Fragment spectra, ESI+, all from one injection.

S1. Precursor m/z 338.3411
++++ [>50%]:
338.341 [precursor]
+++ [15-50%]:
321.316 [C22H41O+]
++ [4-15%]:
83.086 [C6H11+], 97.100 [C7H13+], 303.304 [C22H39+], 322.317
+ [<4%]:
95.085 [C7H11+], 100.076 [C5H10NO+], 109.102, 111.116 [C8H15+], 114.090 [C6H12NO+], 125.096 [C8H13O+], 128.107 [C7H14NO+], 135.116 [C10H15+], 142.123 [C8H16NO+], 163.145, 198.186 [C12H24NO+], 304.307
ID: Likely formula C22H43NO ([M+H]+, ion C22H44NO+). Estimated probability 0.97. Retention 501 s.

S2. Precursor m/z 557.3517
++++ [>50%]:
143.106 [C8H15O2+]
+++ [15-50%]:
89.058
++ [4-15%]:
87.044 [C4H7O2+], 124.081, 133.085 [C6H13O3+], 140.048, 144.110, 177.111, 193.119, 211.130, 221.141, 285.151, 320.180, 461.360, 479.198, 479.366, 515.007, 557.359
ID: Ion formula C26H53O12+; adduct and structure open. Estimated probability 0.95. Retention 260 s.

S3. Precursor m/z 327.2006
++++ [>50%]:
89.060 [C4H9O2+], 133.085 [C6H13O3+], 327.200 [precursor]
+++ [15-50%]:
177.111
++ [4-15%]:
134.088, 178.114, 221.137 [C10H21O5+], 239.148 [C10H23O6+], 283.172
+ [<4%]:
90.063, 107.071
ID: Ion formula C14H31O8+; adduct and structure open. Estimated probability 1.00. Retention 141 s.

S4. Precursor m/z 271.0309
++++ [>50%]:
156.010 [C6H6NO2S+ (*S(=O)(=O)c1ccc(N)cc1)], 271.031 [precursor]
+++ [15-50%]:
108.044 [C6H6NO+]
++ [4-15%]:
92.049 [C6H6N+ (*c1ccc(N)cc1)], 157.013
+ [<4%]:
116.026
ID: C9H10N4O2S2, seen as [M+H]+. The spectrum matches sulfamethizole, Cc1nnc(NS(=O)(=O)c2ccc(N)cc2)s1 (MSI level 2). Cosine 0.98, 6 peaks. Retention 151 s.

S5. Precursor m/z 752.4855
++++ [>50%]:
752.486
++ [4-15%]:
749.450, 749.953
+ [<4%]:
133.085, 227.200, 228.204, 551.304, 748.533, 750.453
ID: Not annotated. Retention 372 s.

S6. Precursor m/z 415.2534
++++ [>50%]:
89.059 [C4H9O2+ (*CCOCCO)], 133.085 [C6H13O3+ (*CCOCCOCCO)], 415.253 [precursor]
+++ [15-50%]:
177.112
++ [4-15%]:
87.045 [C4H7O2+], 134.088, 221.139 [C10H21O5+ (*CCOCCOCCOCCOCCO)], 265.163 [C12H25O6+ (*CCOCCOCCOCCOCCOCCO)], 327.199 [C14H31O8+ (*OCCOCCOCCOCCOCCOCCOCCO)], 371.228 [C16H35O9+]
+ [<4%]:
178.110, 283.173 [C12H27O7+ (*OCCOCCOCCOCCOCCOCCO)]
ID: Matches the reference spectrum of Nonaethylene glycol. Formula C18H38O10, ion [M+H]+, structure OCCOCCOCCOCCOCCOCCOCCOCCOCCO. Retention 159 s.

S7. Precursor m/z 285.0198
++++ [>50%]:
156.010 [C6H6NO2S+ (*S(=O)(=O)c1ccc(N)cc1)], 285.019 [precursor]
+++ [15-50%]:
92.050 [C6H6N+ (*c1ccc(N)cc1)], 108.044 [C6H6NO+]
++ [4-15%]:
157.013
+ [<4%]:
120.053
ID: Sulfachloropyridazine, Nc1ccc(S(=O)(=O)Nc2ccc(Cl)nn2)cc1; C10H9ClN4O2S, [M+H]+. No standard was run. Estimated probability 0.91. Retention 168 s.
Ranked candidates for C10H9ClN4O2S [M+H]+: Sulfachloropyridazine, Nc1ccc(S(=O)(=O)Nc2ccc(Cl)nn2)cc1: 0.91; Sulfaclozine, Nc1ccc(S(=O)(=O)Nc2cncc(Cl)n2)cc1: 0.04; none of these: 0.05

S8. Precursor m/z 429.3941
++++ [>50%]:
109.101 [C8H13+]
+++ [15-50%]:
127.111 [C8H15O+]
++ [4-15%]:
81.070 [C6H9+], 110.105, 267.269 [C18H35O+], 393.371 [C26H49O2+], 394.379, 411.388
+ [<4%]:
427.301
ID: Likely formula C26H52O4 ([M+H]+, ion C26H53O4+). Estimated probability 0.99. Retention 500 s.

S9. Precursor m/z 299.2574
++++ [>50%]:
299.258 [precursor]
+++ [15-50%]:
97.101 [C7H13+], 141.127 [C9H17O+], 253.252 [C17H33O+], 263.238 [C18H31O+], 281.247 [C18H33O2+]
++ [4-15%]:
81.071 [C6H9+], 83.086 [C6H11+], 95.084, 107.085 [C8H11+], 109.102, 111.117 [C8H15+], 123.116 [C9H15+], 125.132 [C9H17+], 169.155, 235.245, 245.226 [C18H29+], 282.252
ID: Ion formula C18H35O3+; adduct and structure open. Estimated probability 1.00. Retention 397 s.

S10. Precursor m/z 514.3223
++++ [>50%]:
89.059 [C4H9O2+], 133.086 [C6H13O3+], 177.112, 215.125
+++ [15-50%]:
102.068, 124.081, 146.092, 188.102, 199.129, 221.137 [C10H21O5+], 232.130, 243.147, 479.283 [C23H43O10+], 497.292 [C23H45O11+], 505.959, 514.321 [precursor]
++ [4-15%]:
166.086 [C9H12NO2+], 511.609
ID: Ion formula C23H48NO11+; adduct and structure open. Estimated probability 0.95. Retention 228 s.

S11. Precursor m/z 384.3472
++++ [>50%]:
338.342 [C22H44NO+]
+++ [15-50%]:
83.086 [C6H11+], 321.314 [C22H41O+], 339.348
++ [4-15%]:
95.084 [C7H11+], 97.065 [C6H9O+], 111.115, 114.093, 128.109, 139.111 [C9H15O+], 142.128, 161.132 [C12H17+], 163.145, 177.158, 192.193, 233.221, 377.321, 382.443
ID: Ion formula C23H46NO3+; adduct and structure open. Estimated probability 0.99. Retention 461 s.

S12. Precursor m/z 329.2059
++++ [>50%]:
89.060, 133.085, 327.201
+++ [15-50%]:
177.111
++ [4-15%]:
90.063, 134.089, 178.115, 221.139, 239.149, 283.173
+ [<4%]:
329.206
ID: Unknown. Retention 142 s.

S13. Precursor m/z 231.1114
++++ [>50%]:
158.096 [C11H12N+], 231.112 [precursor]
+++ [15-50%]:
130.065 [C9H8N+ indolylmethyl (quinolinium)], 168.078, 188.069 [C11H10NO2+], 214.085 [C13H12NO2+]
++ [4-15%]:
118.063, 143.072, 144.079, 154.066, 156.079, 157.089, 159.098, 167.073 [C12H9N+•], 169.085
+ [<4%]:
187.125, 189.076, 215.092
ID: Level 2: Tetrahydroharman-3-carboxylic acid | C13H14N2O2 | [M+H]+ | CC1NC(C(=O)O)Cc2c1[nH]c1ccccc21. Retention 136 s.

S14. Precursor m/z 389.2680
++++ [>50%]:
371.257 [C24H35O3+]
+++ [15-50%]:
325.251 [C23H33O+], 353.246 [C24H33O2+], 372.260
++ [4-15%]:
145.101 [C11H13+], 147.116 [C11H15+], 199.147 [C15H19+], 213.162, 307.242 [C23H31+], 326.255, 335.236 [C24H31O+], 389.268 [precursor]
+ [<4%]:
161.131
ID: Ion formula C24H37O4+; adduct and structure open. Estimated probability 1.00. Retention 308 s.

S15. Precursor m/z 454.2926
++++ [>50%]:
313.274 [C19H37O3+], 454.291 [precursor]
+++ [15-50%]:
314.278, 436.282 [C21H43NO6P+]
++ [4-15%]:
126.090 [C7H12NO+], 155.008, 216.063 [C5H15NO6P+], 256.221, 282.284, 283.279, 297.185, 339.140, 385.171, 393.240 [C19H38O6P+], 437.288, 451.228, 452.236
+ [<4%]:
97.067
ID: lysophosphatidylethanolamine; LPE 16:0; C21H44NO7P; [M+H]+. Retention 348 s.

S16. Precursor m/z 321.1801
++++ [>50%]:
150.091 [C9H12NO+], 168.102 [C9H14NO2+], 303.169 [C17H23N2O3+], 321.181 [precursor]
+++ [15-50%]:
108.080 [C7H10N+], 126.091 [C7H12NO+], 136.077, 178.085 [C10H12NO2+], 196.096 [C10H14NO3+], 275.177, 293.182
++ [4-15%]:
83.085 [C6H11+], 169.102, 197.099, 261.153, 285.160 [C17H21N2O2+], 294.188, 304.175
ID: Likely formula C17H24N2O4 ([M+H]+, ion C17H25N2O4+). Estimated probability 0.90. Retention 210 s.

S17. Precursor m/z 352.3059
++++ [>50%]:
195.121 [C8H19O5+], 335.278 [C18H39O5+]
+++ [15-50%]:
89.059, 133.086, 196.124
++ [4-15%]:
85.066, 85.101 [C6H13+], 97.100 [C7H13+], 107.057, 177.117, 195.091, 257.126, 266.873, 299.086, 331.295, 336.279, 350.229, 352.306 [precursor]
ID: Likely formula C18H38O5 ([M+NH4]+, ion C18H42NO5+). Estimated probability 0.96. Retention 351 s.
Ranked candidates for C18H38O5 [M+NH4]+: 2-[2-[2-(2-decoxyethoxy)ethoxy]ethoxy]ethanol, CCCCCCCCCCOCCOCCOCCOCCO: 0.49; 2-[2-[2-[2-(2-methylnonoxy)ethoxy]ethoxy]ethoxy]ethanol, CCCCCCCC(C)COCCOCCOCCOCCO: 0.06; 2-[2-[2-[2-(8-methylnonoxy)ethoxy]ethoxy]ethoxy]ethanol, CC(C)CCCCCCCOCCOCCOCCOCCO: 0.06; 2-[2-[2-[2-(2-propylheptoxy)ethoxy]ethoxy]ethoxy]ethanol, CCCCCC(CCC)COCCOCCOCCOCCO: 0.04; none of these: 0.35

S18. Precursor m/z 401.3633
++++ [>50%]:
109.101 [C8H13+]
+++ [15-50%]:
127.112 [C8H15O+]
++ [4-15%]:
81.071 [C6H9+], 239.239, 365.341 [C24H45O2+], 383.342
+ [<4%]:
110.102, 190.167, 383.169, 398.261
ID: Ion formula C24H49O4+; adduct and structure open. This ion alone may not settle the call. Estimated probability 0.94. Retention 467 s.

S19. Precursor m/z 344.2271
++++ [>50%]:
327.201 [C14H31O8+]
+++ [15-50%]:
89.059 [C4H9O2+ (*CCOCCO)], 133.085 [C6H13O3+ (*CCOCCOCCO)], 328.205
++ [4-15%]:
177.110, 221.134, 344.229 [precursor]
+ [<4%]:
239.149, 329.202
ID: heptaethylene glycol, OCCOCCOCCOCCOCCOCCOCCO; C14H30O8, [M+NH4]+. No standard was run. Estimated probability 0.97. Retention 140 s.
Ranked candidates for C14H30O8 [M+NH4]+: heptaethylene glycol, OCCOCCOCCOCCOCCOCCOCCO: 0.97; none of these: 0.03

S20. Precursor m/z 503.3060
++++ [>50%]:
89.059 [C4H9O2+ (*CCOCCO)], 133.085 [C6H13O3+ (*CCOCCOCCO)], 177.111, 503.306 [precursor]
+++ [15-50%]:
221.137 [C10H21O5+ (*CCOCCOCCOCCOCCO)]
++ [4-15%]:
87.044 [C4H7O2+], 131.069 [C6H11O3+], 134.089, 175.096 [C8H15O4+], 178.115, 265.163 [C12H25O6+ (*CCOCCOCCOCCOCCOCCO)], 283.173 [C12H27O7+ (*OCCOCCOCCOCCOCCOCCO)], 309.191, 353.215, 415.254, 459.280
+ [<4%]:
327.201 [C14H31O8+ (*OCCOCCOCCOCCOCCOCCOCCO)], 371.226
ID: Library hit: undecaethylene glycol; C22H46O12; [M+H]+; OCCOCCOCCOCCOCCOCCOCCOCCOCCOCCOCCO. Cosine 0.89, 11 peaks. Retention 169 s.

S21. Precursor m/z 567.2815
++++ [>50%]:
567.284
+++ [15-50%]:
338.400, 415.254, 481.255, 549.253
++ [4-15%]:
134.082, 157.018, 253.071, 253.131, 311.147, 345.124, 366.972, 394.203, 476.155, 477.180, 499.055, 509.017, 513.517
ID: Unknown. Retention 155 s.

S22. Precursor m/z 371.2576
++++ [>50%]:
325.252 [C23H33O+], 371.256 [precursor]
+++ [15-50%]:
145.101 [C11H13+], 147.116 [C11H15+], 197.133, 326.259 [C23H34O+•], 353.247 [C24H33O2+]
++ [4-15%]:
119.084 [C9H11+], 146.104, 149.132 [C11H17+], 171.117 [C13H15+], 183.115, 185.131 [C14H17+], 199.146, 229.162, 243.175 [C17H23O+], 307.237, 335.233
ID: Ion formula C24H35O3+; adduct and structure open. Class: Steroids and steroid derivatives. Possibly formed in the source. Estimated probability 1.00. Retention 308 s.

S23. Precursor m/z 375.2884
++++ [>50%]:
357.278 [C24H37O2+]
+++ [15-50%]:
133.103, 135.117 [C10H15+], 147.116 [C11H15+], 187.148 [C14H19+], 339.267 [C24H35O+], 375.291 [precursor]
++ [4-15%]:
119.082, 123.114, 159.113, 163.109, 173.134, 201.160, 215.178 [C16H23+], 219.177, 229.155, 321.261, 358.283
ID: Ion formula C24H39O3+; adduct and structure open. Estimated probability 1.00. Retention 383 s.

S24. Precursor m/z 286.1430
++++ [>50%]:
201.054 [C12H9O3+ (*C(=O)C=CC=Cc1ccc2c(c1)OCO2)], 286.143 [precursor]
++ [4-15%]:
135.044 [C8H7O2+], 143.049 [C10H7O+], 171.043 [C11H7O2+], 173.060 [C11H9O2+ (*C=CC=Cc1ccc2c(c1)OCO2)], 202.057
+ [<4%]:
112.075 [C6H10NO+ (*C(=O)N1CCCCC1)], 115.053, 151.096
ID: Putatively Piperine (C17H19NO3, [M+H]+): O=C(C=CC=Cc1ccc2c(c1)OCO2)N1CCCCC1. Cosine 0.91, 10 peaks. Retention 297 s.

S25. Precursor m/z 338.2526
++++ [>50%]:
171.138 [C10H19O2+]
+++ [15-50%]:
321.227 [C16H33O6+]
++ [4-15%]:
172.140
ID: Ion formula C16H36NO6+; adduct and structure open. This ion alone may not settle the call. Estimated probability 0.94. Retention 290 s.

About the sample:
Source: Homo sapiens
Mass spectrometer: maXis impact HD
Sample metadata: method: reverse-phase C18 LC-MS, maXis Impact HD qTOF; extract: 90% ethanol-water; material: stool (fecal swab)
Data set: American Gut Phase 1 - Metabolomics
Accession: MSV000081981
